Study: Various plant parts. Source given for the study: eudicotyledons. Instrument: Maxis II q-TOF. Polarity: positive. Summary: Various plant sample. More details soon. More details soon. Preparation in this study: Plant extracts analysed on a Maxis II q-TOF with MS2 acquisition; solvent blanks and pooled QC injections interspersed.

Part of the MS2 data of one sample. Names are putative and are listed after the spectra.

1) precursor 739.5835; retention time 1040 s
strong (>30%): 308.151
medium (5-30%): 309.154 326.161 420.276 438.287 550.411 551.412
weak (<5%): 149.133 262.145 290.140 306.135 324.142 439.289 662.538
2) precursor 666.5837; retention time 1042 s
strong (>30%): 135.081 [C9H11O+] 137.133 149.132 153.091 [C9H13O2+] 191.180 205.123 [C13H17O2+] 205.196 219.138 [C14H19O2+] 237.221 [C16H29O+] 389.307 [C25H41O3+] 429.337 [C28H45O3+] 649.559
medium (5-30%): 109.102 [C8H13+] 123.117
3) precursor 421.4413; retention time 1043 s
strong (>30%): 83.086 [C6H11+] 95.086 [C7H11+] 97.101 [C7H13+] 109.101 [C8H13+] 111.118 [C8H15+] 123.117 403.430 [C29H55+ loss of H2O] 421.442 [C29H57O+ precursor]
medium (5-30%): 81.071 [C6H9+] 125.133 [C9H17+] 137.133 151.149 [C11H19+] 165.165 404.436

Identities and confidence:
1 (739.5835): Not annotated.
2 (666.5837): C44H76NO3+; most likely C44H72O3 as [M+NH4]+. No structure assigned.
Ranked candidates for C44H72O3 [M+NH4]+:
- CCCCCCCCCCCCCCCC(=O)Oc1cc2c(c(C)c1C)OC(C)(CCC=C(C)CCC=C(C)CCC=C(C)C)CC2 (in silico): 0.09
- CCCCCCCCCCCCCCC(=O)Oc1c(C)c(C)c2c(c1C)CCC(C)(CCC=C(C)CCC=C(C)CCC=C(C)C)O2 (in silico): 0.04
- CCCCCCCCCCCCCCCC(=O)Oc1cc(C)c2c(c1C)CCC(C)(CCC=C(C)CCC=C(C)CCC=C(C)C)O2 (in silico): 0.03
- other: 0.84
3 (421.4413): The ion is C29H57O+.
